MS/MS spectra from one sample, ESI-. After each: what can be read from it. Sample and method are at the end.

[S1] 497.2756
Faint (below 15%): 113.0245 [C5H5O3-] 101.0245 [C4H5O3-] 89.0245 [C3H5O3-] 85.0295 [C4H5O2-] 73.0295 [C3H5O2-] 71.0138 [C3H3O2-] 61.9883 59.0138 [C2H3O2-]
Moderate (15-50%): 335.2228 [C20H31O4-]
Intense (above 50% of base peak): 497.2754 [C26H41O9- (precursor)]
ID: The ion is C26H41O9-. Likely class: Prenol lipids. CE 27.5.

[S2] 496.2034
Faint (below 15%): 433.2073 125.0244 [C6H5O3-] 113.0245 [C5H5O3-] 101.0245 [C4H5O3-] 85.0296 [C4H5O2-]
Moderate (15-50%): 99.0452 [C5H7O2-] 71.0138 [C3H3O2-] 59.0138 [C2H3O2-] 57.0345 [C3H5O-]
Intense (above 50% of base peak): 61.9883
ID: Precursor ion composition C20H34NO13-; no structure assigned. CE 27.5.

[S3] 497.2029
Faint (below 15%): 225.1130 [C12H17O4-] 83.0139 [C4H3O2-] 73.0295 [C3H5O2-] 61.9883
Moderate (15-50%): 183.1025 [C10H15O3-] 139.1129 [C9H15O-] 108.0218 [C6H4O2-•] 59.0138 [C2H3O2-]
Intense (above 50% of base peak): 497.2029 [C24H33O11- (precursor)] 109.0296 [C6H5O2-]
ID: The ion is C24H33O11-. Likely class: Saccharolipids. CE 27.5.

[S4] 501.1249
Faint (below 15%): 235.0615 205.0503 [C11H9O4-] 175.0249 [C6H7O6-] 161.0609 [C10H9O2-] 145.0295 [C9H5O2-] 59.0138 [C2H3O2-]
Moderate (15-50%): 501.1246 [C21H25O14- (precursor)] 163.0401 [C9H7O3-] 119.0503 [C8H7O-]
Intense (above 50% of base peak): 103.0037 [C3H3O4-]
ID: Likely formula C21H26O14 ([M-H]-, ion C21H25O14-). CE 27.5.

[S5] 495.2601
Faint (below 15%): 451.2699 161.0454 [C6H9O5-] 113.0245 [C5H5O3-] 89.0244 [C3H5O3-] 85.0295 [C4H5O2-] 73.0295 [C3H5O2-]
Moderate (15-50%): 101.0244 [C4H5O3-] 71.0138 [C3H3O2-] 59.0138 [C2H3O2-]
Intense (above 50% of base peak): 495.2599 [C26H39O9- (precursor)]
ID: The ion is C26H39O9-. CE 27.5.

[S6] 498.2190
Faint (below 15%): 75.0087 [C2H3O3-]
Intense (above 50% of base peak): 61.9883
ID: Level 4: C20H36NO13-. CE 27.5.

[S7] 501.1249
Faint (below 15%): 205.0504 [C11H9O4-] 175.0247 [C6H7O6-] 161.0608 [C10H9O2-] 145.0296 [C9H5O2-] 115.0040 [C4H3O4-] 59.0138 [C2H3O2-]
Moderate (15-50%): 501.1251 [C21H25O14- (precursor)] 163.0400 [C9H7O3-] 119.0502 [C8H7O-]
Intense (above 50% of base peak): 103.0037 [C3H3O4-]
ID: Likely formula C21H26O14 ([M-H]-, ion C21H25O14-). CE 27.5.

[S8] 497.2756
Faint (below 15%): 319.2269 113.0244 [C5H5O3-] 101.0245 [C4H5O3-] 89.0245 [C3H5O3-] 85.0295 [C4H5O2-] 73.0294 [C3H5O2-] 61.9883
Moderate (15-50%): 71.0138 [C3H3O2-] 59.0138 [C2H3O2-]
Intense (above 50% of base peak): 497.2752 [C26H41O9- (precursor)]
ID: The ion is C26H41O9-. CE 27.5.

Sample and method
Source given for the study: Sedum alfredii
Instrument: Q Exactive
Study: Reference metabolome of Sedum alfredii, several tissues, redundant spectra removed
